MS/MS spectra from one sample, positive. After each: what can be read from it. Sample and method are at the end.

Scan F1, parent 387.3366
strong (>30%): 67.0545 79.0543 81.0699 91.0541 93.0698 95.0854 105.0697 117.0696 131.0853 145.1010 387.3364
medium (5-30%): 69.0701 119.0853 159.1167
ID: The ion is C25H43N2O+. Another ion of the same compound would help confirm this. Elutes at 339 s.
Peak formulas, by exact mass: 67.0545 = C5H7+; 69.0701 = C5H9+; 79.0543 = C6H7+; 81.0699 = C6H9+; 91.0541 = C7H7+; 93.0698 = C7H9+; 95.0854 = C7H11+; 105.0697 = C8H9+; 117.0696 = C9H9+; 119.0853 = C9H11+; 131.0853 = C10H11+; 145.1010 = C11H13+; 159.1167 = C12H15+; 387.3364 = precursor

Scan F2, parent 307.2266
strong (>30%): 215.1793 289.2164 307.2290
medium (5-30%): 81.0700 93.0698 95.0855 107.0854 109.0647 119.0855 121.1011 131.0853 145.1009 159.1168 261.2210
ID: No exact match. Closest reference: FA 18:3 ([M+H-H2O]+ 261.2213), shifted by +46.0055 (+CH2O2). Ion formula C19H31O3+. The formula is firmer than the structure. Elutes at 305 s.
Peak formulas, by exact mass: 81.0700 = C6H9+; 93.0698 = C7H9+; 95.0855 = C7H11+; 107.0854 = C8H11+; 109.0647 = C7H9O+ (C12H22O2 lost); 119.0855 = C9H11+ (C10H20O3 lost); 121.1011 = C9H13+ (C10H18O3 lost); 131.0853 = C10H11+ (C9H20O3 lost); 145.1009 = C11H13+ (C8H18O3 lost); 159.1168 = C12H15+ (C7H16O3 lost); 215.1793 = C16H23+ (C3H8O3 lost); 261.2210 = C18H29O+ (CH2O2 lost); 289.2164 = C19H29O2+ (H2O lost); 307.2290 = precursor

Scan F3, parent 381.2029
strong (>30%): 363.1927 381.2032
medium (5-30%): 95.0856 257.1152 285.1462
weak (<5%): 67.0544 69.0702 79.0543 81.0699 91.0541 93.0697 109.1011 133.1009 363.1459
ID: Ion C22H30NaO4+, likely [M+Na]+ of C22H30O4; structure open. Elutes at 330 s.
Structure candidates for C22H30O4 [M+Na]+, most likely first: delta(9)-Tetrahydrocannabinolic acid, CCCCCc1cc2c(c(O)c1C(=O)O)C1C=C(C)CCC1C(C)(C)O2 0.21; 13-epi-13-J4-NeuroP, CCC1C(=O)C=CC1C=CC(O)CC=CCC=CCC=CCCC(=O)O 0.06; Cannabidiolic acid, C=C(C)C1CCC(C)=CC1c1c(O)cc(CCCCC)c(C(=O)O)c1O 0.05; 20-epi-20-A4-NeuroP, CCC(O)C=CC1C=CC(=O)C1CC=CCC=CCC=CCCC(=O)O 0.05; 13-epi-13-A4-NeuroP, CCC1C=CC(=O)C1C=CC(O)CC=CCC=CCC=CCCC(=O)O 0.04; other 0.59
Peak formulas, by exact mass: 81.0699 = C6H9+; 91.0541 = C7H7+; 95.0856 = C7H11+; 257.1152 = C14H18NaO3+ (C8H12O lost); 285.1462 = C16H22NaO3+ (C6H8O lost); 363.1927 = C22H28NaO3+ (H2O lost); 381.2032 = precursor

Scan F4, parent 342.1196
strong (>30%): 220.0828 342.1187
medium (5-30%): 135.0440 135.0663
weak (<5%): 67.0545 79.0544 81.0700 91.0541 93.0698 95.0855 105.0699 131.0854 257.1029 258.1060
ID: Ion C16H16N5O4+, likely [M+H]+ of C16H15N5O4; structure open. Elutes at 277 s.
Structure candidates for C16H15N5O4 [M+H]+, most likely first: clathridine A, CN1C(=O)N=C(Nc2nc(Cc3ccc4c(c3)OCO4)cn2C)C1=O 0.32; CNC1=NC(=Nc2nc(Cc3ccc4c(c3)OCO4)cn2C)C(=O)O1 0.20; other 0.48
Peak formulas, by exact mass: 135.0440 = C8H7O2+; 135.0663 = C6H7N4+; 220.0828 = C9H10N5O2+ (C7H6O2 lost); 342.1187 = precursor

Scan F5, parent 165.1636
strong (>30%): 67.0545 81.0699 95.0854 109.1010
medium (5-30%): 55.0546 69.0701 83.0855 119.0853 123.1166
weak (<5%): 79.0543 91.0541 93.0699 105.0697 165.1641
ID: The ion is C12H21+. Elutes at 371 s.
Peak formulas, by exact mass: 55.0546 = C4H7+ (C8H14 lost); 67.0545 = C5H7+ (C7H14 lost); 69.0701 = C5H9+ (C7H12 lost); 79.0543 = C6H7+ (C6H14 lost); 81.0699 = C6H9+ (C6H12 lost); 83.0855 = C6H11+ (C6H10 lost); 95.0854 = C7H11+ (C5H10 lost); 109.1010 = C8H13+ (C4H8 lost); 123.1166 = C9H15+ (C3H6 lost); 165.1641 = precursor

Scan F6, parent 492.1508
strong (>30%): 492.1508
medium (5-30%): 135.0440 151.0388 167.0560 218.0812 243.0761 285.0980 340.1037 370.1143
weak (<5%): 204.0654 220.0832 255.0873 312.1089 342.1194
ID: Ion C24H22N5O7+, likely [M+H]+ of C24H21N5O7; structure open. Class: Carboxylic acids and derivatives. Elutes at 288 s.
Structure candidates for C24H21N5O7 [M+H]+, most likely first: CN1C(=O)N=C(Nc2nc(Cc3ccc4c(c3)OCO4)c(Cc3ccc4c(c3O)OCO4)n2C)C1=O (in silico) 0.09; CN1C(=O)N=C(Nc2nc(Cc3ccc4c(c3)OCO4)c(Cc3cc4c(cc3O)OCO4)n2C)C1=O (in silico) 0.04; other 0.87
Peak formulas, by exact mass: 135.0440 = C8H7O2+; 151.0388 = C8H7O3+; 167.0560 = C6H7N4O2+; 204.0654 = C11H10NO3+; 218.0812 = C12H12NO3+; 243.0761 = C13H11N2O3+; 255.0873 = C13H11N4O2+; 285.0980 = C14H13N4O3+; 312.1089 = C15H14N5O3+ (C9H8O4 lost); 340.1037 = C16H14N5O4+ (C8H8O3 lost); 342.1194 = C16H16N5O4+ (C8H6O3 lost); 370.1143 = C17H16N5O5+ (C7H6O2 lost); 492.1508 = precursor

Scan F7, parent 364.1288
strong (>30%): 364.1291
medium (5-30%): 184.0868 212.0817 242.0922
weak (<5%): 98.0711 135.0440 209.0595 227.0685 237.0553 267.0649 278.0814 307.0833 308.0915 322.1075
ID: The ion is C20H18N3O4+. Class: Benzodioxoles. Elutes at 244 s.
Peak formulas, by exact mass: 98.0711 = C4H8N3+; 135.0440 = C8H7O2+; 184.0868 = C11H10N3+ (C9H8O4 lost); 209.0595 = C14H9O2+ (C6H9N3O2 lost); 212.0817 = C12H10N3O+ (C8H8O3 lost); 242.0922 = C13H12N3O2+ (C7H6O2 lost); 267.0649 = C16H11O4+ (C4H7N3 lost); 278.0814 = C17H12NO3+ (C3H6N2O lost); 307.0833 = C18H13NO4+•; 308.0915 = C18H14NO4+ (C2H4N2 lost); 322.1075 = C19H16NO4+ (CH2N2 lost); 364.1291 = precursor

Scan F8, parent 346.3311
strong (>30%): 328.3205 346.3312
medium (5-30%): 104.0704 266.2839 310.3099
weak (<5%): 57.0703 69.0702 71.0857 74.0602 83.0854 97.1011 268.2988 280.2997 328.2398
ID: Ion C20H44NO3+, likely [M+H]+ of C20H43NO3; structure open. Elutes at 372 s.
Peak formulas, by exact mass: 57.0703 = C4H9+; 69.0702 = C5H9+; 74.0602 = C3H8NO+; 104.0704 = C4H10NO2+; 266.2839 = C18H36N+ (C2H8O3 lost); 280.2997 = C19H38N+ (CH6O3 lost); 310.3099 = C20H40NO+ (2 H2O lost); 328.3205 = C20H42NO2+ (H2O lost); 346.3312 = precursor

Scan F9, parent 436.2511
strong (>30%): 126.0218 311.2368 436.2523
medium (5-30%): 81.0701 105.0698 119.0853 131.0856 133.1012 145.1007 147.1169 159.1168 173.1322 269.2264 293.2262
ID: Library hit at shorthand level: FA 22:6 amide of taurine | C24H37NO4S | [M+H]+. Compound class: N-acyl amide. Elutes at 376 s.
Peak formulas, by exact mass: 105.0698 = C8H9+; 119.0853 = C9H11+; 126.0218 = C2H8NO3S+; 131.0856 = C10H11+; 133.1012 = C10H13+; 145.1007 = C11H13+; 147.1169 = C11H15+; 159.1168 = C12H15+; 173.1322 = C13H17+; 269.2264 = C20H29+ (C4H9NO4S lost); 293.2262 = C22H29+ (C2H9NO4S lost); 311.2368 = C22H31O+ (C2H7NO3S lost); 436.2523 = precursor

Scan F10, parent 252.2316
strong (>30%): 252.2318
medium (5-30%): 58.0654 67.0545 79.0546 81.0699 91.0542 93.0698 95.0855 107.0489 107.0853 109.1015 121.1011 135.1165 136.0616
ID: The ion is C16H30NO+. Elutes at 256 s.
Peak formulas, by exact mass: 58.0654 = C3H8N+ (C13H22O lost); 67.0545 = C5H7+ (C11H23NO lost); 79.0546 = C6H7+ (C10H23NO lost); 81.0699 = C6H9+ (C10H21NO lost); 91.0542 = C7H7+ (C9H23NO lost); 93.0698 = C7H9+ (C9H21NO lost); 95.0855 = C7H11+ (C9H19NO lost); 107.0489 = C7H7O+ (C9H23N lost); 107.0853 = C8H11+ (C8H19NO lost); 109.1015 = C8H13+ (C8H17NO lost); 121.1011 = C9H13+ (C7H17NO lost); 135.1165 = C10H15+ (C6H15NO lost); 252.2318 = precursor

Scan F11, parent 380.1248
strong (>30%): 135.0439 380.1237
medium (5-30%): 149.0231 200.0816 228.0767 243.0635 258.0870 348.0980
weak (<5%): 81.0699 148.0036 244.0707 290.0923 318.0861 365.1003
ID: Ion C20H18N3O5+, likely [M+H]+ of C20H17N3O5; structure open. Class: Benzodioxoles. Elutes at 266 s.
Peak formulas, by exact mass: 135.0439 = C8H7O2+; 149.0231 = C8H5O3+; 200.0816 = C11H10N3O+ (C9H8O4 lost); 228.0767 = C12H10N3O2+ (C8H8O3 lost); 243.0635 = C12H9N3O3+•; 258.0870 = C13H12N3O3+ (C7H6O2 lost); 348.0980 = C19H14N3O4+ (CH4O lost); 380.1237 = precursor

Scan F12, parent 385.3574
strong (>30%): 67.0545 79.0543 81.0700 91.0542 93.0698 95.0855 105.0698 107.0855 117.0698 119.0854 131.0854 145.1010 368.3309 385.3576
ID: Ion C26H45N2+, likely [M+H]+ of C26H44N2; structure open. Elutes at 292 s.
Peak formulas, by exact mass: 67.0545 = C5H7+; 79.0543 = C6H7+; 81.0700 = C6H9+; 91.0542 = C7H7+; 93.0698 = C7H9+; 95.0855 = C7H11+; 105.0698 = C8H9+; 107.0855 = C8H11+; 117.0698 = C9H9+; 119.0854 = C9H11+; 131.0854 = C10H11+; 145.1010 = C11H13+; 368.3309 = C26H42N+ (NH3 lost); 385.3576 = precursor

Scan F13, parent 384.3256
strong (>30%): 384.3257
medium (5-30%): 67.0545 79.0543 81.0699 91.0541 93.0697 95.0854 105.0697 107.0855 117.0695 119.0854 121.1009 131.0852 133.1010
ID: The ion is C26H42NO+. Elutes at 373 s.
Peak formulas, by exact mass: 67.0545 = C5H7+; 79.0543 = C6H7+; 81.0699 = C6H9+; 91.0541 = C7H7+; 93.0697 = C7H9+; 95.0854 = C7H11+; 105.0697 = C8H9+; 107.0855 = C8H11+; 117.0695 = C9H9+; 119.0854 = C9H11+; 121.1009 = C9H13+; 131.0852 = C10H11+; 133.1010 = C10H13+; 384.3257 = precursor

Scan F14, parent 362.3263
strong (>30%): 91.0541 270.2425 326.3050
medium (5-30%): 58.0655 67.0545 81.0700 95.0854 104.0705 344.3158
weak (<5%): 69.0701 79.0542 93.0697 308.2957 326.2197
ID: Best ion formula, uncertain: C20H44NO4+. Elutes at 289 s.
Peak formulas, by exact mass: 58.0655 = C3H8N+; 67.0545 = C5H7+; 69.0701 = C5H9+; 79.0542 = C6H7+; 81.0700 = C6H9+; 91.0541 = C7H7+; 95.0854 = C7H11+; 104.0705 = C4H10NO2+; 326.3050 = C20H40NO2+ (2 H2O lost); 344.3158 = C20H42NO3+ (H2O lost)

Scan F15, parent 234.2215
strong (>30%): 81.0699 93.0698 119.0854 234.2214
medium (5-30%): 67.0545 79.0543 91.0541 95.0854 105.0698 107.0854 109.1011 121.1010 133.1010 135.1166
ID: The ion is C16H28N+. Elutes at 243 s.
Peak formulas, by exact mass: 67.0545 = C5H7+ (C11H21N lost); 79.0543 = C6H7+ (C10H21N lost); 81.0699 = C6H9+ (C10H19N lost); 91.0541 = C7H7+ (C9H21N lost); 93.0698 = C7H9+ (C9H19N lost); 95.0854 = C7H11+ (C9H17N lost); 105.0698 = C8H9+ (C8H19N lost); 107.0854 = C8H11+ (C8H17N lost); 109.1011 = C8H13+ (C8H15N lost); 119.0854 = C9H11+ (C7H17N lost); 121.1010 = C9H13+ (C7H15N lost); 133.1010 = C10H13+ (C6H15N lost); 135.1166 = C10H15+ (C6H13N lost); 234.2214 = precursor

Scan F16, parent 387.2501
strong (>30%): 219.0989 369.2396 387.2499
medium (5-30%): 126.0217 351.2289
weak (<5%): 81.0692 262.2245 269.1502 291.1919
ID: The ion is C22H36NaO4+. Elutes at 348 s.
Structure candidates for C22H36O4 [M+Na]+, most likely first: Ciprostene (calcium salt), CCCCCC(O)C=CC1C(O)CC2(C)CC(=CCCCC(=O)O)CC12 0.14; other 0.86
Peak formulas, by exact mass: 219.0989 = C11H16NaO3+ (C11H20O lost); 369.2396 = C22H34NaO3+ (H2O lost); 387.2499 = precursor

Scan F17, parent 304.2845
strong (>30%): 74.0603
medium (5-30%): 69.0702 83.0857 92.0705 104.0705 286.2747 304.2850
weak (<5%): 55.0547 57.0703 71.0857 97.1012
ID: Ion C17H38NO3+, likely [M+H]+ of C17H37NO3; structure open. Elutes at 315 s.
Peak formulas, by exact mass: 57.0703 = C4H9+; 69.0702 = C5H9+; 74.0603 = C3H8NO+; 83.0857 = C6H11+; 92.0705 = C3H10NO2+; 97.1012 = C7H13+; 104.0705 = C4H10NO2+; 304.2850 = precursor

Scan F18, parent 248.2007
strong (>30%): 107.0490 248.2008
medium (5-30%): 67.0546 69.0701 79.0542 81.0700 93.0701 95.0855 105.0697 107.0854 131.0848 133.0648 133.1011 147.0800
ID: The ion is C16H26NO+. Elutes at 255 s.
Peak formulas, by exact mass: 67.0546 = C5H7+ (C11H19NO lost); 69.0701 = C5H9+ (C11H17NO lost); 79.0542 = C6H7+ (C10H19NO lost); 81.0700 = C6H9+ (C10H17NO lost); 93.0701 = C7H9+ (C9H17NO lost); 95.0855 = C7H11+ (C9H15NO lost); 105.0697 = C8H9+ (C8H17NO lost); 107.0490 = C7H7O+ (C9H19N lost); 107.0854 = C8H11+ (C8H15NO lost); 131.0848 = C10H11+ (C6H15NO lost); 133.0648 = C9H9O+ (C7H17N lost); 133.1011 = C10H13+ (C6H13NO lost); 147.0800 = C10H11O+ (C6H15N lost); 248.2008 = precursor

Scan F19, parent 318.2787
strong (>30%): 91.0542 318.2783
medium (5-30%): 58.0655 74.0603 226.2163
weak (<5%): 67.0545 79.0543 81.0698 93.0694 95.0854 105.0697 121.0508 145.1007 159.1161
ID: The ion is C21H36NO+. Elutes at 285 s.
Peak formulas, by exact mass: 58.0655 = C3H8N+; 67.0545 = C5H7+; 74.0603 = C3H8NO+; 79.0543 = C6H7+; 81.0698 = C6H9+; 91.0542 = C7H7+; 93.0694 = C7H9+; 95.0854 = C7H11+; 105.0697 = C8H9+; 145.1007 = C11H13+ (C10H23NO lost); 159.1161 = C12H15+ (C9H21NO lost); 226.2163 = C14H28NO+ (C7H8 lost); 318.2783 = precursor

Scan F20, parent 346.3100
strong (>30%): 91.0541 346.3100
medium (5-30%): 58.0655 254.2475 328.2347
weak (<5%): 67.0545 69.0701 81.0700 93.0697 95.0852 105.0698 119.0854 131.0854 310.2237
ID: The ion is C23H40NO+. Elutes at 334 s.
Peak formulas, by exact mass: 58.0655 = C3H8N+; 81.0700 = C6H9+; 91.0541 = C7H7+; 93.0697 = C7H9+; 95.0852 = C7H11+; 119.0854 = C9H11+; 254.2475 = C16H32NO+ (C7H8 lost); 346.3100 = precursor

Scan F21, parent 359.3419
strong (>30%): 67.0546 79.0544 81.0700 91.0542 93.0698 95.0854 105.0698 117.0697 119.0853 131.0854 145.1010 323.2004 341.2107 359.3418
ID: Ion C24H43N2+, likely [M+H]+ of C24H42N2; structure open. Elutes at 281 s.
Peak formulas, by exact mass: 67.0546 = C5H7+; 79.0544 = C6H7+; 81.0700 = C6H9+; 91.0542 = C7H7+; 93.0698 = C7H9+; 95.0854 = C7H11+; 105.0698 = C8H9+; 117.0697 = C9H9+; 119.0853 = C9H11+; 131.0854 = C10H11+; 145.1010 = C11H13+; 359.3418 = precursor

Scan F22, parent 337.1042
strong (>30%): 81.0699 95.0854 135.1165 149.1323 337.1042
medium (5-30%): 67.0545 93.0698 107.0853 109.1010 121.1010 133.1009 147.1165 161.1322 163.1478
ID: The ion is C18H18NaO5+. Another ion of the same compound would help confirm this. Elutes at 349 s.
Peak formulas, by exact mass: 67.0545 = C5H7+; 81.0699 = C6H9+; 93.0698 = C7H9+; 95.0854 = C7H11+; 107.0853 = C8H11+; 109.1010 = C8H13+; 121.1010 = C9H13+; 133.1009 = C10H13+; 135.1165 = C10H15+; 147.1165 = C11H15+ (C7H3NaO5 lost); 337.1042 = precursor

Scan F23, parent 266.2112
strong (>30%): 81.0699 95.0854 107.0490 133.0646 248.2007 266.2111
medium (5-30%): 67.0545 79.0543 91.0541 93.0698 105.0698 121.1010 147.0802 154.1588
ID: The ion is C16H28NO2+. Elutes at 252 s.
Peak formulas, by exact mass: 67.0545 = C5H7+ (C11H21NO2 lost); 79.0543 = C6H7+ (C10H21NO2 lost); 81.0699 = C6H9+ (C10H19NO2 lost); 91.0541 = C7H7+ (C9H21NO2 lost); 93.0698 = C7H9+ (C9H19NO2 lost); 95.0854 = C7H11+ (C9H17NO2 lost); 105.0698 = C8H9+ (C8H19NO2 lost); 107.0490 = C7H7O+ (C9H21NO lost); 121.1010 = C9H13+ (C7H15NO2 lost); 133.0646 = C9H9O+ (C7H19NO lost); 154.1588 = C10H20N+ (C6H8O2 lost); 248.2007 = C16H26NO+ (H2O lost); 266.2111 = precursor

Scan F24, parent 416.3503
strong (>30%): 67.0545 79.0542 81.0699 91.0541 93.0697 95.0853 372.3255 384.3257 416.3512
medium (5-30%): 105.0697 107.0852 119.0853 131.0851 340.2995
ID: Ion C27H46NO2+, likely [M]+ of C27H46NO2; structure open. Elutes at 367 s.
Peak formulas, by exact mass: 67.0545 = C5H7+; 79.0542 = C6H7+; 81.0699 = C6H9+; 91.0541 = C7H7+; 93.0697 = C7H9+; 95.0853 = C7H11+; 105.0697 = C8H9+; 107.0852 = C8H11+; 119.0853 = C9H11+; 131.0851 = C10H11+; 340.2995 = C24H38N+ (C3H8O2 lost); 372.3255 = C25H42NO+ (C2H4O lost); 384.3257 = C26H42NO+ (CH4O lost); 416.3512 = precursor

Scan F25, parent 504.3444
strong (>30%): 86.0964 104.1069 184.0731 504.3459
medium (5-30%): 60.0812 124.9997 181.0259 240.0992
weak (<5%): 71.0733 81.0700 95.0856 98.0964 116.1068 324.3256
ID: Ion C26H51NO6P+, likely [M+H]+ of C26H50NO6P; structure open. Elutes at 374 s.
Peak formulas, by exact mass: 60.0812 = C3H10N+; 86.0964 = C5H12N+; 104.1069 = C5H14NO+; 124.9997 = C2H6O4P+; 181.0259 = C5H10O5P+; 184.0731 = C5H15NO4P+; 240.0992 = C8H19NO5P+; 504.3459 = precursor

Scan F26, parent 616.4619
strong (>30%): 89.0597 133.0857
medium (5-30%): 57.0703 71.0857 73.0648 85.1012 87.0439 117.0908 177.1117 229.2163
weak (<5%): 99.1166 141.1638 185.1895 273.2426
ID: Level 3: related to the [M+NH4]+ ion of Polidocanol, CCCCCCCCCCCCOCCOCCOCCOCCOCCOCCOCCOCCOCCO, with +O (+15.9949 Da). Ion C30H66NO11+, neutral C30H62O11. Reads as an extra oxygen (hydroxylated or oxidized form). The formula is firmer than the structure. Elutes at 380 s.
Peak formulas, by exact mass: 57.0703 = C4H9+; 71.0857 = C5H11+; 73.0648 = C4H9O+; 85.1012 = C6H13+; 87.0439 = C4H7O2+; 89.0597 = C4H9O2+; 99.1166 = C7H15+; 117.0908 = C6H13O2+; 133.0857 = C6H13O3+; 177.1117 = C8H17O4+; 185.1895 = C12H25O+; 229.2163 = C14H29O2+; 273.2426 = C16H33O3+

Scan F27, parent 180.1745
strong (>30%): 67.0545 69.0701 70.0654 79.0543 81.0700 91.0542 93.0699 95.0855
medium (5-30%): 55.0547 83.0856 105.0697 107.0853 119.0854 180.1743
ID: The ion is C12H22N+. Elutes at 278 s.
Peak formulas, by exact mass: 55.0547 = C4H7+ (C8H15N lost); 67.0545 = C5H7+ (C7H15N lost); 69.0701 = C5H9+ (C7H13N lost); 70.0654 = C4H8N+ (C8H14 lost); 79.0543 = C6H7+ (C6H15N lost); 81.0700 = C6H9+ (C6H13N lost); 83.0856 = C6H11+ (C6H11N lost); 91.0542 = C7H7+ (C5H15N lost); 93.0699 = C7H9+ (C5H13N lost); 95.0855 = C7H11+ (C5H11N lost); 107.0853 = C8H11+ (C4H11N lost); 180.1743 = precursor

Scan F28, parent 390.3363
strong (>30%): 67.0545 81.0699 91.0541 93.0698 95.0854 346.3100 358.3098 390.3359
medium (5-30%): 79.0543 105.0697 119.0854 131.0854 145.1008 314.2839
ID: The ion is C25H44NO2+. Elutes at 356 s.
Peak formulas, by exact mass: 67.0545 = C5H7+; 79.0543 = C6H7+; 81.0699 = C6H9+; 91.0541 = C7H7+; 93.0698 = C7H9+; 95.0854 = C7H11+; 105.0697 = C8H9+; 119.0854 = C9H11+; 131.0854 = C10H11+; 145.1008 = C11H13+; 314.2839 = C22H36N+ (C3H8O2 lost); 346.3100 = C23H40NO+ (C2H4O lost); 358.3098 = C24H40NO+ (CH4O lost); 390.3359 = precursor

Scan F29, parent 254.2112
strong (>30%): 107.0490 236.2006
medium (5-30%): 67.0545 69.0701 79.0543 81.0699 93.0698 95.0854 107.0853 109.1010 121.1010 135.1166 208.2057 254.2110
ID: The ion is C15H28NO2+. Elutes at 248 s.
Peak formulas, by exact mass: 67.0545 = C5H7+ (C10H21NO2 lost); 69.0701 = C5H9+ (C10H19NO2 lost); 79.0543 = C6H7+ (C9H21NO2 lost); 81.0699 = C6H9+ (C9H19NO2 lost); 93.0698 = C7H9+ (C8H19NO2 lost); 95.0854 = C7H11+ (C8H17NO2 lost); 107.0490 = C7H7O+ (C8H21NO lost); 107.0853 = C8H11+ (C7H17NO2 lost); 109.1010 = C8H13+ (C7H15NO2 lost); 121.1010 = C9H13+ (C6H15NO2 lost); 135.1166 = C10H15+ (C5H13NO2 lost); 208.2057 = C14H26N+ (CH2O2 lost); 236.2006 = C15H26NO+ (H2O lost); 254.2110 = precursor

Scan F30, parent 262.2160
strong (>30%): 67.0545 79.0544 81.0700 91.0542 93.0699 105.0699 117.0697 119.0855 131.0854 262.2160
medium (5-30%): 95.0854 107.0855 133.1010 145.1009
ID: The ion is C17H28NO+. Elutes at 244 s.
Peak formulas, by exact mass: 67.0545 = C5H7+ (C12H21NO lost); 79.0544 = C6H7+ (C11H21NO lost); 81.0700 = C6H9+ (C11H19NO lost); 91.0542 = C7H7+ (C10H21NO lost); 93.0699 = C7H9+ (C10H19NO lost); 95.0854 = C7H11+ (C10H17NO lost); 105.0699 = C8H9+ (C9H19NO lost); 107.0855 = C8H11+ (C9H17NO lost); 117.0697 = C9H9+ (C8H19NO lost); 119.0855 = C9H11+ (C8H17NO lost); 131.0854 = C10H11+ (C7H17NO lost); 133.1010 = C10H13+ (C7H15NO lost); 145.1009 = C11H13+ (C6H15NO lost); 262.2160 = precursor

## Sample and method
Source given for the study: environmental samples
Instrument: Q Exactive
Preparation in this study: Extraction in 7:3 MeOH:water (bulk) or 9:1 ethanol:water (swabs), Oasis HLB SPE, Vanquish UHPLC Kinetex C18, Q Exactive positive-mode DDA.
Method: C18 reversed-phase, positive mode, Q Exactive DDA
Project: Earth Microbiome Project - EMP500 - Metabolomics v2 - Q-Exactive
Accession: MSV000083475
